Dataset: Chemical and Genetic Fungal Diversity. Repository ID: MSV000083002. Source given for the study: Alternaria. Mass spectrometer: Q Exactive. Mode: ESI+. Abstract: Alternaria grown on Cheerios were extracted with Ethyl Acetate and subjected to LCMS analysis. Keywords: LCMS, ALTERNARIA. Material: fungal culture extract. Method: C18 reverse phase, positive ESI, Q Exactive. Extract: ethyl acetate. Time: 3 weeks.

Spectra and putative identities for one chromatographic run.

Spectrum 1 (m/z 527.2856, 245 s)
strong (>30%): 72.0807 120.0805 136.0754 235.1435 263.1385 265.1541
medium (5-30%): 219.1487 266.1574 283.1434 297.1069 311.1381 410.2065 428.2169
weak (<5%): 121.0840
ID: Ion C28H39N4O6+, likely [M+H]+ of C28H38N4O6; structure open.
Annotated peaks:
  428.2169 = C23H30N3O5+ (loss of C5H9NO)
  410.2065 = C23H28N3O4+
  311.1381 = C18H19N2O3+
  297.1069 = C13H17N2O6+
  283.1434 = C17H19N2O2+
  265.1541 = C14H21N2O3+
  263.1385 = C14H19N2O3+
  235.1435 = C13H19N2O2+
  219.1487 = C13H19N2O+
  136.0754 = C8H10NO+
  120.0805 = C8H10N+
  72.0807 = C4H10N+
Ranked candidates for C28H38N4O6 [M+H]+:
  CC(C)C(N)C(=O)NC(Cc1ccc(O)cc1)C(=O)NC(Cc1ccccc1)C(=O)NC(C(=O)O)C(C)C (in silico) (0.19)
  none of these (0.81)

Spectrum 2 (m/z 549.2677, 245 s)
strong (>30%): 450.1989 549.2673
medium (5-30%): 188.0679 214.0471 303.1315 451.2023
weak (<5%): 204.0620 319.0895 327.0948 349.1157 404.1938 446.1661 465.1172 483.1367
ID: Ion C28H38N4NaO6+, likely [M+Na]+ of C28H38N4O6; structure open. This ion alone may not settle the call.
Annotated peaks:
  549.2673 = C28H38N4NaO6+ (precursor)
  450.1989 = C23H29N3NaO5+ (loss of C5H9NO)
  404.1938 = C22H27N3NaO3+
  349.1157 = C18H18N2NaO4+
  327.0948 = C15H16N2NaO5+
  319.0895 = C13H16N2NaO6+
  303.1315 = C14H20N2NaO4+
  214.0471 = C10H9NNaO3+
  188.0679 = C9H11NNaO2+

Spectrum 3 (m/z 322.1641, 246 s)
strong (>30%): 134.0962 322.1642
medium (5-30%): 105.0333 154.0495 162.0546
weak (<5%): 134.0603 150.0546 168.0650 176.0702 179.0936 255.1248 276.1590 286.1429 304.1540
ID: Ion C17H24NO5+, likely [M+H]+ of C17H23NO5; structure open.
Annotated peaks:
  322.1642 = C17H24NO5+ (precursor)
  162.0546 = C9H8NO2+
  154.0495 = C7H8NO3+
  134.0962 = C9H12N+
  134.0603 = C8H8NO+
  105.0333 = C7H5O+

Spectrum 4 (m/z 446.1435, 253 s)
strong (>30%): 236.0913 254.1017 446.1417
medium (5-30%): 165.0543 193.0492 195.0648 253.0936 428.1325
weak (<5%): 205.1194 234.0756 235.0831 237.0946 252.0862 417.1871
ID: Ion formula C22H24NO9+; adduct and structure open.
Annotated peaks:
  446.1417 = C22H24NO9+ (precursor)
  428.1325 = C22H22NO8+ (loss of H2O)
  254.1017 = C12H16NO5+
  253.0936 = C12H15NO5+•
  252.0862 = C12H14NO5+
  236.0913 = C12H14NO4+
  235.0831 = C12H13NO4+•
  234.0756 = C12H12NO4+
  195.0648 = C10H11O4+
  193.0492 = C10H9O4+
  165.0543 = C9H9O3+

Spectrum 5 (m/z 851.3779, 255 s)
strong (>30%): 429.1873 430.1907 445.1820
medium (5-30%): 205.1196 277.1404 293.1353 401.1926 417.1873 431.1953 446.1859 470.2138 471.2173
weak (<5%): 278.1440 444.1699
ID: No annotation.

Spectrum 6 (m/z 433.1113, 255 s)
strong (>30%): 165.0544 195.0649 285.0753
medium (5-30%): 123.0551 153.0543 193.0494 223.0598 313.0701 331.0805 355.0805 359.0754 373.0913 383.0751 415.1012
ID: Ion formula C21H21O10+; adduct and structure open.
Annotated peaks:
  415.1012 = C21H19O9+ (loss of H2O)
  383.0751 = C20H15O8+ (loss of CH6O2)
  373.0913 = C19H17O8+ (loss of C2H4O2)
  359.0754 = C18H15O8+ (loss of C3H6O2)
  355.0805 = C19H15O7+ (loss of C2H6O3)
  331.0805 = C17H15O7+
  313.0701 = C17H13O6+
  285.0753 = C16H13O5+
  223.0598 = C11H11O5+
  195.0649 = C10H11O4+
  193.0494 = C10H9O4+
  165.0544 = C9H9O3+
  153.0543 = C8H9O3+

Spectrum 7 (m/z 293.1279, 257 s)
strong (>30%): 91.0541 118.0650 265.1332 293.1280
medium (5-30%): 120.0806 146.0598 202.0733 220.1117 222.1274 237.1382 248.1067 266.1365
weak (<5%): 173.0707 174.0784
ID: Ion C18H17N2O2+, likely [M+H]+ of C18H16N2O2; structure open.
Annotated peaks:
  293.1280 = C18H17N2O2+ (precursor)
  265.1332 = C17H17N2O+ (loss of CO)
  248.1067 = C17H14NO+ (loss of CH3NO)
  237.1382 = C16H17N2+ (loss of C2O2)
  222.1274 = C16H16N+ (loss of C2HNO2)
  220.1117 = C16H14N+ (loss of C2H3NO2)
  202.0733 = C11H10N2O2+•
  173.0707 = C10H9N2O+
  146.0598 = C9H8NO+
  120.0806 = C8H10N+
  118.0650 = C8H8N+
  91.0541 = C7H7+
Ranked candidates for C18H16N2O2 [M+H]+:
  3-benzyl-6-(phenylmethylidene)piperazine-2,5-dione, O=C1NC(Cc2ccccc2)C(=O)NC1=Cc1ccccc1 (0.40)
  none of these (0.60)

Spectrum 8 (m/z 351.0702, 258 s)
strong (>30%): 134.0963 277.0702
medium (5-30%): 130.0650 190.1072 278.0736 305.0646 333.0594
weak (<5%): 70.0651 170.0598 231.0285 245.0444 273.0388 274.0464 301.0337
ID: Ion formula C16H15O9+; adduct and structure open.
Annotated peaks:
  333.0594 = C16H13O8+ (loss of H2O)
  305.0646 = C15H13O7+ (loss of CH2O2)
  277.0702 = C14H13O6+ (loss of C2H2O3)

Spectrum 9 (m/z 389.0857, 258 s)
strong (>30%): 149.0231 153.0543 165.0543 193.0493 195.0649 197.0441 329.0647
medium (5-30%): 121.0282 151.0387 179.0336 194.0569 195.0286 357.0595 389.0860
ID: Ion formula C19H17O9+; adduct and structure open.
Annotated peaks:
  389.0860 = C19H17O9+ (precursor)
  357.0595 = C18H13O8+ (loss of CH4O)
  329.0647 = C17H13O7+ (loss of C2H4O2)
  197.0441 = C9H9O5+
  195.0649 = C10H11O4+
  195.0286 = C9H7O5+
  194.0569 = C10H10O4+•
  193.0493 = C10H9O4+
  179.0336 = C9H7O4+
  165.0543 = C9H9O3+
  153.0543 = C8H9O3+
  151.0387 = C8H7O3+
  149.0231 = C8H5O3+
  121.0282 = C7H5O2+

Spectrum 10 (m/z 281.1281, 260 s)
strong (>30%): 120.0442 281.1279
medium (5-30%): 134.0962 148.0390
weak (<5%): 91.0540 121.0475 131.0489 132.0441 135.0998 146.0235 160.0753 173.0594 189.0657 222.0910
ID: cyclopeptine, C17H16N2O2, [M+H]+, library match (level 2). SMILES O=C1c2ccccc2N=C(O)C(Cc2ccccc2)N1C Isomers are not excluded.
Annotated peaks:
  281.1279 = C17H17N2O2+ (precursor)
  222.0910 = C15H12NO+ (loss of C2H5NO)
  189.0657 = C10H9N2O2+ (loss of C7H8)
  160.0753 = C10H10NO+
  148.0390 = C8H6NO2+
  134.0962 = C9H12N+
  132.0441 = C8H6NO+
  131.0489 = C9H7O+
  120.0442 = C7H6NO+
  91.0540 = C7H7+ benzyl/tropylium

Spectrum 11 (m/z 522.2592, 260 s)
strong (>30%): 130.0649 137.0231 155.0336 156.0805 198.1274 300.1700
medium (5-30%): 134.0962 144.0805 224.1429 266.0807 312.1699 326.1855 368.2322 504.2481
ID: Ion C29H36N3O6+, likely [M+H]+ of C29H35N3O6; structure open.
Annotated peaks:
  504.2481 = C29H34N3O5+ (loss of H2O)
  368.2322 = C22H30N3O2+
  326.1855 = C19H24N3O2+
  312.1699 = C18H22N3O2+
  300.1700 = C17H22N3O2+
  266.0807 = C16H12NO3+
  224.1429 = C16H18N+
  198.1274 = C14H16N+
  156.0805 = C11H10N+
  155.0336 = C7H7O4+
  144.0805 = C10H10N+
  137.0231 = C7H5O3+
  134.0962 = C9H12N+
  130.0649 = C9H8N+

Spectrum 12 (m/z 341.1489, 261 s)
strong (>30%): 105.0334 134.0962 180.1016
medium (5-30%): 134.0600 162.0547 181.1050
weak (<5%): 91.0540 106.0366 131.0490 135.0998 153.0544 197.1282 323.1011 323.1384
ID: Ion C19H21N2O4+, likely [M+H]+ of C19H20N2O4; structure open.
Annotated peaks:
  180.1016 = C10H14NO2+
  162.0547 = C9H8NO2+
  134.0962 = C9H12N+
  134.0600 = C8H8NO+
  105.0334 = C7H5O+
Ranked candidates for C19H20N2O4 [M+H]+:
  CN(C(=O)CNC(=O)c1ccccc1)C(Cc1ccccc1)C(=O)O (in silico) (0.20)
  none of these (0.80)

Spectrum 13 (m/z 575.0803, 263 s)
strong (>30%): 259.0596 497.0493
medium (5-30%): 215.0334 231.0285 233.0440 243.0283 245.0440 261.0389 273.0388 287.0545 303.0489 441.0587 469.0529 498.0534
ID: Ion C29H19O13+, likely [M+H]+ of C29H18O13; structure open.
Annotated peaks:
  441.0587 = C25H13O8+
  303.0489 = C15H11O7+
  287.0545 = C15H11O6+
  273.0388 = C14H9O6+
  261.0389 = C13H9O6+
  259.0596 = C14H11O5+
  245.0440 = C13H9O5+
  243.0283 = C13H7O5+
  233.0440 = C12H9O5+
  231.0285 = C12H7O5+
  215.0334 = C12H7O4+

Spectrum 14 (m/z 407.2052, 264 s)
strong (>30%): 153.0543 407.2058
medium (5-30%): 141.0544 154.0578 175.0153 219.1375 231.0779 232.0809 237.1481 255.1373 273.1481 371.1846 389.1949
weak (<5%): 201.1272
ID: Ion C22H31O7+, likely [M+H]+ of C22H30O7; structure open.
Annotated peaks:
  407.2058 = C22H31O7+ (precursor)
  389.1949 = C22H29O6+ (loss of H2O)
  371.1846 = C22H27O5+ (loss of 2 H2O)
  273.1481 = C17H21O3+
  255.1373 = C17H19O2+
  237.1481 = C14H21O3+
  219.1375 = C14H19O2+
  201.1272 = C14H17O+
  153.0543 = C8H9O3+
  141.0544 = C7H9O3+

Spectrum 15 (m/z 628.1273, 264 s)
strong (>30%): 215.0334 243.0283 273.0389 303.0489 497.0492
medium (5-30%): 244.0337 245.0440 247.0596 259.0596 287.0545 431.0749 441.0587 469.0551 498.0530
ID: No confident match or formula.

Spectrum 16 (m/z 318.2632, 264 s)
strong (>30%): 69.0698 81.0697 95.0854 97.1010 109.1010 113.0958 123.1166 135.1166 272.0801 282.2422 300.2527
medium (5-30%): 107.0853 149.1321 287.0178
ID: Best ion formula, uncertain: C17H36NO4+.
Annotated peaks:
  300.2527 = C17H34NO3+ (loss of H2O)
  282.2422 = C17H32NO2+ (loss of 2 H2O)
  149.1321 = C11H17+
  135.1166 = C10H15+
  123.1166 = C9H15+
  113.0958 = C7H13O+
  109.1010 = C8H13+
  107.0853 = C8H11+
  97.1010 = C7H13+
  95.0854 = C7H11+
  81.0697 = C6H9+
  69.0698 = C5H9+

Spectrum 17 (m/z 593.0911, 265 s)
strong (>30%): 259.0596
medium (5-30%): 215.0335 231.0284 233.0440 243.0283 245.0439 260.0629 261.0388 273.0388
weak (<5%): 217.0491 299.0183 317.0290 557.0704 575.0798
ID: Ion formula C29H21O14+; adduct and structure open.
Annotated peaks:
  575.0798 = C29H19O13+ (loss of H2O)
  557.0704 = C29H17O12+ (loss of 2 H2O)
  317.0290 = C15H9O8+
  273.0388 = C14H9O6+
  261.0388 = C13H9O6+
  259.0596 = C14H11O5+
  245.0439 = C13H9O5+
  243.0283 = C13H7O5+
  233.0440 = C12H9O5+
  231.0284 = C12H7O5+
  217.0491 = C12H9O4+
  215.0335 = C12H7O4+

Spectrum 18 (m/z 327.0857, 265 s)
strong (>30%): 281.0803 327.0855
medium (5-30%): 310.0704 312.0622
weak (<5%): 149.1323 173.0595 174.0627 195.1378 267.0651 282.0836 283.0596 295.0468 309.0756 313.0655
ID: Ion C18H15O6+, likely [M+H]+ of C18H14O6; structure open.
Annotated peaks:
  327.0855 = C18H15O6+ (precursor)
  312.0622 = C17H12O6+•
  281.0803 = C17H13O4+ (loss of CH2O2)
  173.0595 = C11H9O2+

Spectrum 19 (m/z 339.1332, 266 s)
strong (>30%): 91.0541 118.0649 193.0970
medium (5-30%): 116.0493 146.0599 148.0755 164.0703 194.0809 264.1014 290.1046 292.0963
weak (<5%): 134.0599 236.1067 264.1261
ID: Ion C19H19N2O4+, likely [M+H]+ of C19H18N2O4; structure open.
Annotated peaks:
  292.0963 = C18H14NO3+ (loss of CH5NO)
  264.1014 = C17H14NO2+ (loss of C2H5NO2)
  236.1067 = C16H14NO+
  194.0809 = C10H12NO3+
  193.0970 = C10H13N2O2+
  164.0703 = C9H10NO2+
  148.0755 = C9H10NO+
  146.0599 = C9H8NO+
  134.0599 = C8H8NO+
  118.0649 = C8H8N+
  116.0493 = C8H6N+
  91.0541 = C7H7+
Ranked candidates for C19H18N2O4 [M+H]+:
  CON1C(=O)C(=Cc2ccccc2)NC(=O)C1(O)Cc1ccccc1 (in silico) (0.12)
  none of these (0.88)

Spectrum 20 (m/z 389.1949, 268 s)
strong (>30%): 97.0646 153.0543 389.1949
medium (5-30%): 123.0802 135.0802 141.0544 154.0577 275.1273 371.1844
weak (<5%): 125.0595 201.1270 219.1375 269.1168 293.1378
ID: Ion formula C22H29O6+; adduct and structure open.
Annotated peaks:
  389.1949 = C22H29O6+ (precursor)
  371.1844 = C22H27O5+ (loss of H2O)
  293.1378 = C16H21O5+ (loss of C6H8O)
  275.1273 = C16H19O4+
  219.1375 = C14H19O2+
  201.1270 = C14H17O+
  153.0543 = C8H9O3+
  141.0544 = C7H9O3+
  135.0802 = C9H11O+
  123.0802 = C8H11O+
  97.0646 = C6H9O+

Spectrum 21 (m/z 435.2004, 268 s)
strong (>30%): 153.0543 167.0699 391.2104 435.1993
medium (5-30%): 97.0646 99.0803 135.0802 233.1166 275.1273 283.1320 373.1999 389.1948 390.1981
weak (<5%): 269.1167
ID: Ion formula C23H31O8+; adduct and structure open.
Annotated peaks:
  435.1993 = C23H31O8+ (precursor)
  391.2104 = C22H31O6+ (loss of CO2)
  389.1948 = C22H29O6+ (loss of CH2O2)
  373.1999 = C22H29O5+ (loss of CH2O3)
  283.1320 = C18H19O3+
  275.1273 = C16H19O4+
  269.1167 = C17H17O3+
  233.1166 = C14H17O3+
  167.0699 = C9H11O3+
  153.0543 = C8H9O3+
  135.0802 = C9H11O+
  99.0803 = C6H11O+
  97.0646 = C6H9O+

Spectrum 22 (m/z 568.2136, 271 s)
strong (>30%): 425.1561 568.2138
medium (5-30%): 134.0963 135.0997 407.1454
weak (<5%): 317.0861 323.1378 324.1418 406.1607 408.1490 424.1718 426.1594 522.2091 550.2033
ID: Ion formula C28H35NNaO10+; adduct and structure open. This ion alone may not settle the call.
Annotated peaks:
  568.2138 = C28H35NNaO10+ (precursor)
  425.1561 = C22H26NaO7+
  407.1454 = C22H24NaO6+
  406.1607 = C22H25NNaO5+
  324.1418 = C14H23NNaO6+
  317.0861 = C13H17O9+
  134.0963 = C9H12N+

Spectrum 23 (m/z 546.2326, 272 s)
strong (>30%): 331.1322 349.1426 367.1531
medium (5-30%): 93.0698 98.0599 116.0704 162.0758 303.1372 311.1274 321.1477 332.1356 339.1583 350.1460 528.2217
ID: Ion formula C28H36NO10+; adduct and structure open.
Annotated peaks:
  528.2217 = C28H34NO9+ (loss of H2O)
  367.1531 = C22H23O5+
  349.1426 = C22H21O4+
  339.1583 = C21H23O4+
  321.1477 = C21H21O3+
  311.1274 = C19H19O4+
  303.1372 = C21H19O2+
  162.0758 = C6H12NO4+
  116.0704 = C5H10NO2+
  98.0599 = C5H8NO+
  93.0698 = C7H9+

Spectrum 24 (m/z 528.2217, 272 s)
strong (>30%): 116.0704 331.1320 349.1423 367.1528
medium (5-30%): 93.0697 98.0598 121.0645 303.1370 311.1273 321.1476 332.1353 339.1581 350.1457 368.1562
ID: Ion formula C28H34NO9+; adduct and structure open.
Annotated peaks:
  367.1528 = C22H23O5+
  349.1423 = C22H21O4+
  339.1581 = C21H23O4+
  331.1320 = C22H19O3+
  321.1476 = C21H21O3+
  311.1273 = C19H19O4+
  303.1370 = C21H19O2+
  121.0645 = C8H9O+
  116.0704 = C5H10NO2+
  98.0598 = C5H8NO+
  93.0697 = C7H9+

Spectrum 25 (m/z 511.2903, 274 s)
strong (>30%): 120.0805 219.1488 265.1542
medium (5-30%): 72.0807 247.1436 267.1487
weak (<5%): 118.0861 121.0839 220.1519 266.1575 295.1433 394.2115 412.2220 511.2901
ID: Ion C28H39N4O5+, likely [M+H]+ of C28H38N4O5; structure open.
Annotated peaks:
  511.2901 = C28H39N4O5+ (precursor)
  295.1433 = C18H19N2O2+
  267.1487 = C17H19N2O+
  265.1542 = C14H21N2O3+
  247.1436 = C14H19N2O2+
  219.1488 = C13H19N2O+
  120.0805 = C8H10N+
  72.0807 = C4H10N+
Ranked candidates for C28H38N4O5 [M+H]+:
  CC(C)C(N)C(=O)NC(Cc1ccccc1)C(=O)NC(Cc1ccccc1)C(=O)NC(C(=O)O)C(C)C (in silico) (0.20)
  Bilaid A, CC(C)C(NC(=O)C(N)Cc1ccccc1)C(=O)NC(C(=O)NC(Cc1ccccc1)C(=O)O)C(C)C (0.05)
  none of these (0.75)

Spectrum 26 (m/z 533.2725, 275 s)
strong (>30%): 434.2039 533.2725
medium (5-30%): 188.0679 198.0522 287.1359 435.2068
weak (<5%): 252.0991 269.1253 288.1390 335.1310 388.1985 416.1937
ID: Ion C28H38N4NaO5+, likely [M+Na]+ of C28H38N4O5; structure open.
Annotated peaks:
  533.2725 = C28H38N4NaO5+ (precursor)
  434.2039 = C23H29N3NaO4+ (loss of C5H9NO)
  287.1359 = C14H20N2NaO3+
  198.0522 = C10H9NNaO2+
  188.0679 = C9H11NNaO2+
Ranked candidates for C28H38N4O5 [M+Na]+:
  CC(C)C(N)C(=O)NC(Cc1ccccc1)C(=O)NC(Cc1ccccc1)C(=O)NC(C(=O)O)C(C)C (in silico) (0.20)
  none of these (0.80)

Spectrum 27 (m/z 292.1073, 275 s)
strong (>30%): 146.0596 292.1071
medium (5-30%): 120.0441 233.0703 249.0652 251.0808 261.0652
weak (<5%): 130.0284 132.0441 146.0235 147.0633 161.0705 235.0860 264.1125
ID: Ion formula C17H14N3O2+; adduct and structure open.
Annotated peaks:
  292.1071 = C17H14N3O2+ (precursor)
  261.0652 = C16H9N2O2+ (loss of CH5N)
  251.0808 = C15H11N2O2+ (loss of C2H3N)
  249.0652 = C15H9N2O2+ (loss of C2H5N)
  235.0860 = C15H11N2O+ (loss of C2H3NO)
  233.0703 = C15H9N2O+ (loss of C2H5NO)
  161.0705 = C9H9N2O+
  146.0596 = C9H8NO+
  120.0441 = C7H6NO+

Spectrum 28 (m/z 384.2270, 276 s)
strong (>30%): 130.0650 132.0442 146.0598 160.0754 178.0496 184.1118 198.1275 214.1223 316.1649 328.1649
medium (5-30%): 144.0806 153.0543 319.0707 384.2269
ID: Level 4: C22H29N3O3 | [M+H]+.
Annotated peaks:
  384.2269 = C22H30N3O3+ (precursor)
  328.1649 = C18H22N3O3+ (loss of C4H8)
  316.1649 = C17H22N3O3+ (loss of C5H8)
  214.1223 = C14H16NO+
  198.1275 = C14H16N+
  184.1118 = C13H14N+
  178.0496 = C9H8NO3+
  160.0754 = C10H10NO+
  153.0543 = C8H9O3+
  146.0598 = C9H8NO+
  144.0806 = C10H10N+
  132.0442 = C8H6NO+
  130.0650 = C9H8N+

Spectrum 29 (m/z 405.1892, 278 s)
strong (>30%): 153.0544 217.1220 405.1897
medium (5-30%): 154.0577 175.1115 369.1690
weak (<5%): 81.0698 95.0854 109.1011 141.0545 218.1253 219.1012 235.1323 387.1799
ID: Ion C22H29O7+, likely [M+H]+ of C22H28O7; structure open.
Annotated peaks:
  405.1897 = C22H29O7+ (precursor)
  387.1799 = C22H27O6+ (loss of H2O)
  369.1690 = C22H25O5+ (loss of 2 H2O)
  217.1220 = C14H17O2+
  175.1115 = C12H15O+
  153.0544 = C8H9O3+

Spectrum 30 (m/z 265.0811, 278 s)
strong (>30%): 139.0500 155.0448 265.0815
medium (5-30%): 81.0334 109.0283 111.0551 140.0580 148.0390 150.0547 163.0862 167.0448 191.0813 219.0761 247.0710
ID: The ion is best explained as C12H13N2O5+.
Annotated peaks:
  265.0815 = C12H13N2O5+ (precursor)
  247.0710 = C12H11N2O4+ (loss of H2O)
  219.0761 = C11H11N2O3+ (loss of CH2O2)
  191.0813 = C10H11N2O2+ (loss of C2H2O3)
  167.0448 = C7H7N2O3+ (loss of C5H6O2)
  163.0862 = C9H11N2O+
  155.0448 = C6H7N2O3+
  150.0547 = C8H8NO2+
  148.0390 = C8H6NO2+
  140.0580 = C6H8N2O2+•
  139.0500 = C6H7N2O2+
  111.0551 = C5H7N2O+
  109.0283 = C6H5O2+
  81.0334 = C5H5O+
